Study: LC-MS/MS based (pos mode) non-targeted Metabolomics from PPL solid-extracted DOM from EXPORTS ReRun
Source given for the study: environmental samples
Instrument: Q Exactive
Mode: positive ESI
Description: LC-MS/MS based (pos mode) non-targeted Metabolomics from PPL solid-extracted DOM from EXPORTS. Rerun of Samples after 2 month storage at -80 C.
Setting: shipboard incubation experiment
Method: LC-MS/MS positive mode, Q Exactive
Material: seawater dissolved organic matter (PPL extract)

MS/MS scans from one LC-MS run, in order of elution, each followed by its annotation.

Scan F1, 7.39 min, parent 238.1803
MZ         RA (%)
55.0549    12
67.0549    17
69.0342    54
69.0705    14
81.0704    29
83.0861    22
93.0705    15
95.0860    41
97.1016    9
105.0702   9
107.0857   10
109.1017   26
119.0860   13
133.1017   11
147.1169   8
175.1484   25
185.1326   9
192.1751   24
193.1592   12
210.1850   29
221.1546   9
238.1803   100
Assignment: The ion is C14H24NO2+. (p = 0.96).
Peak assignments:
- m/z 55.0549 C4H7+
- m/z 67.0549 C5H7+
- m/z 69.0342 C4H5O+
- m/z 69.0705 C5H9+
- m/z 81.0704 C6H9+
- m/z 83.0861 C6H11+
- m/z 93.0705 C7H9+
- m/z 95.0860 C7H11+
- m/z 97.1016 C7H13+
- m/z 105.0702 C8H9+
- m/z 107.0857 C8H11+
- m/z 109.1017 C8H13+
- m/z 119.0860 C9H11+
- m/z 133.1017 C10H13+
- m/z 147.1169 C11H15+
- m/z 175.1484 C13H19+
- m/z 185.1326 C14H17+
- m/z 192.1751 C13H22N+
- m/z 193.1592 C13H21O+
- m/z 210.1850 C13H24NO+
- m/z 221.1546 C14H21O2+
- m/z 238.1803 precursor

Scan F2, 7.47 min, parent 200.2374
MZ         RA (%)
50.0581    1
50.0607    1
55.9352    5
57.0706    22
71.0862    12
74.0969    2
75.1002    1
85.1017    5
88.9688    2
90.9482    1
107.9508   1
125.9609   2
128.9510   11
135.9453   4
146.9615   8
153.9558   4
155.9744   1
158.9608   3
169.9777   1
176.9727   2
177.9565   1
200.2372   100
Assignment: The ion is C13H30N+. Class: Organonitrogen compounds. (p = 0.98).
Peak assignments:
- m/z 57.0706 C4H9+
- m/z 71.0862 C5H11+
- m/z 74.0969 C4H12N+
- m/z 85.1017 C6H13+
- m/z 200.2372 precursor

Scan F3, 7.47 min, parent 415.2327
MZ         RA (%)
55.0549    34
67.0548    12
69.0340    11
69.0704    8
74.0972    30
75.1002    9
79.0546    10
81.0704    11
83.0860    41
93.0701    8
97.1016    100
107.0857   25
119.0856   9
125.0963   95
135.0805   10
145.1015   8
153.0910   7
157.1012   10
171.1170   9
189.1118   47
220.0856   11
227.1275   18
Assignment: The ion is C21H35O8+. (p = 0.94).
Peak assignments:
- m/z 55.0549 C4H7+
- m/z 67.0548 C5H7+
- m/z 69.0340 C4H5O+
- m/z 69.0704 C5H9+
- m/z 79.0546 C6H7+
- m/z 81.0704 C6H9+
- m/z 83.0860 C6H11+
- m/z 93.0701 C7H9+
- m/z 97.1016 C7H13+
- m/z 107.0857 C8H11+
- m/z 119.0856 C9H11+
- m/z 125.0963 C8H13O+
- m/z 135.0805 C9H11O+
- m/z 145.1015 C11H13+
- m/z 153.0910 C9H13O2+
- m/z 157.1012 C12H13+
- m/z 171.1170 C13H15+
- m/z 189.1118 C9H17O4+
- m/z 227.1275 C12H19O4+

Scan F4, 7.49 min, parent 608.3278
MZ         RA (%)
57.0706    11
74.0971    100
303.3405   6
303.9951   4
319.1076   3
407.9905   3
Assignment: Unknown.

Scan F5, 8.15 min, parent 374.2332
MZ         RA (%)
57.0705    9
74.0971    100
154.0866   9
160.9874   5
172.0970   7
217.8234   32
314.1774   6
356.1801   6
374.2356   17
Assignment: The ion is C17H37NNaO4S+. Another ion of the same compound would help confirm this. (p = 0.97).
Peak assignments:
- m/z 57.0705 C4H9+
- m/z 74.0971 C4H12N+
- m/z 154.0866 C8H12NO2+
- m/z 160.9874 C3H6NaO4S+
- m/z 172.0970 C8H14NO3+
- m/z 314.1774 C14H29NNaO3S+
- m/z 374.2356 precursor

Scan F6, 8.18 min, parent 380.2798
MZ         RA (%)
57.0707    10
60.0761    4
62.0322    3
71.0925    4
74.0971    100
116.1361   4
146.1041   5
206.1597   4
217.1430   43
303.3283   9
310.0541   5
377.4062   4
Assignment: The ion is C22H38NO4+. (p = 0.97).
Peak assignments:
- m/z 57.0707 C4H9+
- m/z 74.0971 C4H12N+

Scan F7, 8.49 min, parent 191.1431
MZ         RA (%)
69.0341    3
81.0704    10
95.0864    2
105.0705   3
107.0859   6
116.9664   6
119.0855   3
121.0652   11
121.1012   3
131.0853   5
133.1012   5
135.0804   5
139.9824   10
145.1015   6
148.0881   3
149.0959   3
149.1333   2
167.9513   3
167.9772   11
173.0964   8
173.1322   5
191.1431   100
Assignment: The ion is C13H19O+. (p = 0.98).
Peak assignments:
- m/z 69.0341 C4H5O+
- m/z 81.0704 C6H9+
- m/z 95.0864 C7H11+
- m/z 105.0705 C8H9+
- m/z 107.0859 C8H11+
- m/z 119.0855 C9H11+
- m/z 121.0652 C8H9O+
- m/z 121.1012 C9H13+
- m/z 131.0853 C10H11+
- m/z 133.1012 C10H13+
- m/z 135.0804 C9H11O+
- m/z 145.1015 C11H13+
- m/z 148.0881 C10H12O+•
- m/z 149.0959 C10H13O+
- m/z 149.1333 C11H17+
- m/z 173.1322 C13H17+
- m/z 191.1431 precursor

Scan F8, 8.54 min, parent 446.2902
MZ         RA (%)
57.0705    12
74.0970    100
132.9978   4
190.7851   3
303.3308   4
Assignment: The ion is C26H40NO5+. Another ion of the same compound would help confirm this. (p = 0.91).
Peak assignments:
- m/z 57.0705 C4H9+
- m/z 74.0970 C4H12N+

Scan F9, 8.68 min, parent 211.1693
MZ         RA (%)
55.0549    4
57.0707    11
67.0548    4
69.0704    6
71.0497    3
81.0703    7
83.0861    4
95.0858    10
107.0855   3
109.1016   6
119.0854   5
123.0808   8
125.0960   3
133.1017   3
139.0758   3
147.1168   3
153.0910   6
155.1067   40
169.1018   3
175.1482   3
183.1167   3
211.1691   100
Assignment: C13H23O2+; most likely C13H22O2 as [M+H]+. No structure assigned. (p = 0.73).
Peak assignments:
- m/z 55.0549 C4H7+
- m/z 57.0707 C4H9+
- m/z 67.0548 C5H7+
- m/z 69.0704 C5H9+
- m/z 71.0497 C4H7O+
- m/z 81.0703 C6H9+
- m/z 83.0861 C6H11+
- m/z 95.0858 C7H11+
- m/z 107.0855 C8H11+
- m/z 109.1016 C8H13+
- m/z 123.0808 C8H11O+
- m/z 125.0960 C8H13O+
- m/z 133.1017 C10H13+
- m/z 139.0758 C8H11O2+
- m/z 147.1168 C11H15+
- m/z 153.0910 C9H13O2+
- m/z 155.1067 C9H15O2+
- m/z 175.1482 C13H19+
- m/z 211.1691 precursor

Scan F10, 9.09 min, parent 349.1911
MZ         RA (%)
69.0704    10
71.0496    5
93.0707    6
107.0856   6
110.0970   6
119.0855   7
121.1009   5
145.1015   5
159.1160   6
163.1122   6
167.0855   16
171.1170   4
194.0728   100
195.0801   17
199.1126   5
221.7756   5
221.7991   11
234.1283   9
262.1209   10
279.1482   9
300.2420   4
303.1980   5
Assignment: The ion is C22H25N2O2+. (p = 0.98).
Peak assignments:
- m/z 69.0704 C5H9+
- m/z 71.0496 C4H7O+
- m/z 93.0707 C7H9+
- m/z 107.0856 C8H11+
- m/z 110.0970 C7H12N+
- m/z 119.0855 C9H11+
- m/z 121.1009 C9H13+
- m/z 145.1015 C11H13+
- m/z 163.1122 C11H15O+
- m/z 167.0855 C13H11+
- m/z 171.1170 C13H15+
- m/z 194.0728 C14H10O+•
- m/z 195.0801 C14H11O+
- m/z 199.1126 C14H15O+
- m/z 234.1283 C17H16N+

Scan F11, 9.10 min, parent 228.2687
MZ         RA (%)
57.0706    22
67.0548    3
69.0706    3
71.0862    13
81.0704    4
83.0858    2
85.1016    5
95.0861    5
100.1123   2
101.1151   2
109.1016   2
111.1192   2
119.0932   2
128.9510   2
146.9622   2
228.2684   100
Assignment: The ion is C15H34N+. (p = 1.00).
Peak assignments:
- m/z 57.0706 C4H9+
- m/z 69.0706 C5H9+
- m/z 71.0862 C5H11+
- m/z 83.0858 C6H11+
- m/z 85.1016 C6H13+
- m/z 100.1123 C6H14N+
- m/z 228.2684 precursor

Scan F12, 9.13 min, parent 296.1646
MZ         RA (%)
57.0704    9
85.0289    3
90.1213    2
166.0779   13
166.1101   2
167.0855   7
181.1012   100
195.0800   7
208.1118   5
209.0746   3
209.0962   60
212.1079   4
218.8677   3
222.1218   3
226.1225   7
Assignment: The ion is C19H22NO2+. (p = 1.00).
Peak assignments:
- m/z 57.0704 C4H9+
- m/z 166.0779 C13H10+•
- m/z 167.0855 C13H11+
- m/z 181.1012 C14H13+
- m/z 208.1118 C15H14N+
- m/z 209.0962 C15H13O+
- m/z 212.1079 C14H14NO+
- m/z 226.1225 C15H16NO+

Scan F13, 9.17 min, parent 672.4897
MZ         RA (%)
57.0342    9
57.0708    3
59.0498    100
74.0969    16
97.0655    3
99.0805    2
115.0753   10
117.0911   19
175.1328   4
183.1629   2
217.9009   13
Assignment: C33H70NO12+; most likely C33H66O12 as [M+NH4]+. No structure assigned. Class: Organooxygen compounds. (p = 0.94).
Possible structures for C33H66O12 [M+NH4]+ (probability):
- CC(O)COC(C)COC(C)COC(C)COC(C)COC(C)COC(C)COC(C)COC(C)COC(C)COCC1CO1 (in silico) 8%
- CC(CO)OCC(C)OCC(C)OCC(C)OCC(C)OCC(C)OCC(C)OCC(C)OCC(C)OCC(C)OCC1CO1 (in silico) 3%
- none of these 89%
Peak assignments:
- m/z 57.0342 C3H5O+
- m/z 59.0498 C3H7O+
- m/z 115.0753 C6H11O2+
- m/z 117.0911 C6H13O2+

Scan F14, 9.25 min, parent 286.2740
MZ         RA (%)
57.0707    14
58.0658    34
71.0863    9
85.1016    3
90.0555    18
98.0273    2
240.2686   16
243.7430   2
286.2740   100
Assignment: C17H36NO2+; most likely C17H35NO2 as [M+H]+. No structure assigned. Class: Carboxylic acids and derivatives. (p = 0.98).
Peak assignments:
- m/z 57.0707 C4H9+
- m/z 58.0658 C3H8N+
- m/z 71.0863 C5H11+
- m/z 85.1016 C6H13+
- m/z 90.0555 C3H8NO2+
- m/z 240.2686 C16H34N+
- m/z 286.2740 precursor

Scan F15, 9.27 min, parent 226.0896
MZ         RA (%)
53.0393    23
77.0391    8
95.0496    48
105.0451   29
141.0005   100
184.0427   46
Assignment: C11H16NO2S+; most likely C11H15NO2S as [M+H]+. No structure assigned. Class: Benzene and substituted derivatives. (p = 0.91).
Possible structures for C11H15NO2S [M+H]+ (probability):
- N-pent-4-en-2-ylbenzenesulfonamide, C=CCC(C)NS(=O)(=O)c1ccccc1 19%
- none of these 81%
Peak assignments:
- m/z 53.0393 C4H5+
- m/z 77.0391 C6H5+
- m/z 95.0496 C6H7O+
- m/z 141.0005 C6H5O2S+
- m/z 184.0427 C8H10NO2S+

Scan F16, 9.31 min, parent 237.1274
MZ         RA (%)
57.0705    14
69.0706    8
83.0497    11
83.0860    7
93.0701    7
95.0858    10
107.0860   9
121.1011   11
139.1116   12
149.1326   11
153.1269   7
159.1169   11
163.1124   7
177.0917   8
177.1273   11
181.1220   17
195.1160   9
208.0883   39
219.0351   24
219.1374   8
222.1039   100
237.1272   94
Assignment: The ion is C17H17O+. (p = 0.97).
Peak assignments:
- m/z 57.0705 C4H9+
- m/z 69.0706 C5H9+
- m/z 83.0497 C5H7O+
- m/z 83.0860 C6H11+
- m/z 93.0701 C7H9+
- m/z 95.0858 C7H11+
- m/z 107.0860 C8H11+
- m/z 121.1011 C9H13+
- m/z 208.0883 C15H12O+•
- m/z 222.1039 C16H14O+•
- m/z 237.1272 precursor

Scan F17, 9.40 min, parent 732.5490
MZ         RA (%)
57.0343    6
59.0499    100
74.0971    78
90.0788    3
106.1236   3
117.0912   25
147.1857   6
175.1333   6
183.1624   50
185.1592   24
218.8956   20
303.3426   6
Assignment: The ion is C36H78NO13+. Class: Organooxygen compounds. (p = 0.96).
Peak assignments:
- m/z 57.0343 C3H5O+
- m/z 59.0499 C3H7O+
- m/z 117.0912 C6H13O2+
- m/z 175.1333 C9H19O3+

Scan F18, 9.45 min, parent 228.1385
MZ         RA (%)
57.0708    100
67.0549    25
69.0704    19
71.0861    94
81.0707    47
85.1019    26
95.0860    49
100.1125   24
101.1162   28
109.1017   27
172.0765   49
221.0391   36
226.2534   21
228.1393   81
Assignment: The ion is C15H18NO+. (p = 0.93).
Peak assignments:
- m/z 57.0708 C4H9+
- m/z 67.0549 C5H7+
- m/z 69.0704 C5H9+
- m/z 71.0861 C5H11+
- m/z 81.0707 C6H9+
- m/z 85.1019 C6H13+
- m/z 95.0860 C7H11+
- m/z 109.1017 C8H13+
- m/z 172.0765 C11H10NO+
- m/z 228.1393 precursor

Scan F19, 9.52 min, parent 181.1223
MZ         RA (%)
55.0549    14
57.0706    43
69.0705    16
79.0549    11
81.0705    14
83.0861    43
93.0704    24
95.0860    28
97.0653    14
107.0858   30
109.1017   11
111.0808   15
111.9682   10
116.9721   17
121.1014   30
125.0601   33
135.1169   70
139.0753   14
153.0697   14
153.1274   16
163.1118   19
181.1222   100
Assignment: C11H17O2+; most likely C11H16O2 as [M+H]+. No structure assigned. (p = 0.99).
Peak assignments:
- m/z 55.0549 C4H7+
- m/z 57.0706 C4H9+
- m/z 69.0705 C5H9+
- m/z 79.0549 C6H7+
- m/z 81.0705 C6H9+
- m/z 83.0861 C6H11+
- m/z 93.0704 C7H9+
- m/z 95.0860 C7H11+
- m/z 97.0653 C6H9O+
- m/z 107.0858 C8H11+
- m/z 109.1017 C8H13+
- m/z 111.0808 C7H11O+
- m/z 121.1014 C9H13+
- m/z 125.0601 C7H9O2+
- m/z 135.1169 C10H15+
- m/z 139.0753 C8H11O2+
- m/z 153.1274 C10H17O+
- m/z 163.1118 C11H15O+
- m/z 181.1222 precursor

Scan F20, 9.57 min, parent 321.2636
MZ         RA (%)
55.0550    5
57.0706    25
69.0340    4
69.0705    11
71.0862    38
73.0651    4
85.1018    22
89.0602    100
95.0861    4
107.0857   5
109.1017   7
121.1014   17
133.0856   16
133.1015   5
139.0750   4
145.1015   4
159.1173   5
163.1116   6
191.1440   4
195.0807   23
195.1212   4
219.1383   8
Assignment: C17H37O5+; most likely C17H36O5 as [M+H]+. No structure assigned. Class: Organooxygen compounds. (p = 0.98).
Possible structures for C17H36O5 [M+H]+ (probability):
- 2-[2-[2-(2-nonoxyethoxy)ethoxy]ethoxy]ethanol, CCCCCCCCCOCCOCCOCCOCCO 29%
- none of these 71%
Peak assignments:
- m/z 55.0550 C4H7+
- m/z 57.0706 C4H9+
- m/z 69.0705 C5H9+
- m/z 71.0862 C5H11+
- m/z 73.0651 C4H9O+
- m/z 85.1018 C6H13+
- m/z 95.0861 C7H11+
- m/z 107.0857 C8H11+
- m/z 109.1017 C8H13+
- m/z 121.1014 C9H13+
- m/z 133.1015 C10H13+
- m/z 139.0750 C8H11O2+
- m/z 145.1015 C11H13+
- m/z 159.1173 C12H15+
- m/z 163.1116 C11H15O+

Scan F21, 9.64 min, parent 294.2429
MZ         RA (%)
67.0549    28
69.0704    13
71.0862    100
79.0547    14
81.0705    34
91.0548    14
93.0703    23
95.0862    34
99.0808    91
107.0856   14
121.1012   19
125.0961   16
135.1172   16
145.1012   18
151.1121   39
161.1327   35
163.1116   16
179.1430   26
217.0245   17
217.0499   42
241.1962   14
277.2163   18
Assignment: The ion is C18H32NO2+. (p = 0.99).
Peak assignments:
- m/z 67.0549 C5H7+
- m/z 69.0704 C5H9+
- m/z 71.0862 C5H11+
- m/z 79.0547 C6H7+
- m/z 81.0705 C6H9+
- m/z 91.0548 C7H7+
- m/z 93.0703 C7H9+
- m/z 95.0862 C7H11+
- m/z 99.0808 C6H11O+
- m/z 107.0856 C8H11+
- m/z 121.1012 C9H13+
- m/z 125.0961 C8H13O+
- m/z 135.1172 C10H15+
- m/z 145.1012 C11H13+
- m/z 151.1121 C10H15O+
- m/z 161.1327 C12H17+
- m/z 163.1116 C11H15O+
- m/z 179.1430 C12H19O+
- m/z 241.1962 C18H25+
- m/z 277.2163 C18H29O2+

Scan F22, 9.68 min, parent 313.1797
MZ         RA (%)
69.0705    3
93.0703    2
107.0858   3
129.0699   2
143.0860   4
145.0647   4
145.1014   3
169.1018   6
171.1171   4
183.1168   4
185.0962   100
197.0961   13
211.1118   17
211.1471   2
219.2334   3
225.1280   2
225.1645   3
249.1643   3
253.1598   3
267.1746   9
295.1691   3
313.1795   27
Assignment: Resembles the [M+H]+ spectrum of 1,4a-dimethyl-9-oxo-7-propan-2-yl-3,4,10,10a-tetrahydro-2H-phenanthrene-1-carboxylic acid (CC(C)c1ccc2c(c1)C(=O)CC1C(C)(C(=O)O)CCCC21C, m/z 315.1955); the precursor differs by -H2. Formula C20H24O3, [M+H]+. The link is tentative.
Peak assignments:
- m/z 107.0858 C8H11+
- m/z 129.0699 C10H9+
- m/z 145.0647 C10H9O+
- m/z 145.1014 C11H13+
- m/z 171.1171 C13H15+
- m/z 185.0962 C13H13O+
- m/z 197.0961 C14H13O+
- m/z 211.1118 C15H15O+
- m/z 225.1280 C16H17O+
- m/z 225.1645 C17H21+
- m/z 249.1643 C19H21+
- m/z 267.1746 C19H23O+
- m/z 313.1795 precursor

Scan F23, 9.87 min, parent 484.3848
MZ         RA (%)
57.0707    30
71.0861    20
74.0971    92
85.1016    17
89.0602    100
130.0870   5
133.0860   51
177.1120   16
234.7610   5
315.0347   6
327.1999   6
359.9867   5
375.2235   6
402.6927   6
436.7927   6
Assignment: The ion is C24H54NO8+. Class: Organooxygen compounds. (p = 0.92).
Peak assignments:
- m/z 57.0707 C4H9+
- m/z 71.0861 C5H11+
- m/z 85.1016 C6H13+
- m/z 89.0602 C4H9O2+
- m/z 133.0860 C6H13O3+
- m/z 177.1120 C8H17O4+

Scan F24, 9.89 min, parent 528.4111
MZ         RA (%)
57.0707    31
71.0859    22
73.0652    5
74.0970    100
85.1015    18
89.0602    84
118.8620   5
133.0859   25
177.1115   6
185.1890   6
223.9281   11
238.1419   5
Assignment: The ion is C26H58NO9+. Class: Organooxygen compounds. (p = 0.96).
Peak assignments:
- m/z 57.0707 C4H9+
- m/z 71.0859 C5H11+
- m/z 73.0652 C4H9O+
- m/z 85.1015 C6H13+
- m/z 89.0602 C4H9O2+
- m/z 133.0859 C6H13O3+

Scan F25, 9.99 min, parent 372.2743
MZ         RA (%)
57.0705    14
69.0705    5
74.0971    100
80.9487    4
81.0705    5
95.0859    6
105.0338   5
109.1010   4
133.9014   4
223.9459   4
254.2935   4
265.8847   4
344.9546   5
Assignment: The ion is C20H38NO5+. (p = 0.99).
Peak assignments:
- m/z 57.0705 C4H9+
- m/z 69.0705 C5H9+
- m/z 74.0971 C4H12N+
- m/z 81.0705 C6H9+
- m/z 95.0859 C7H11+
- m/z 105.0338 C7H5O+
- m/z 109.1010 C8H13+
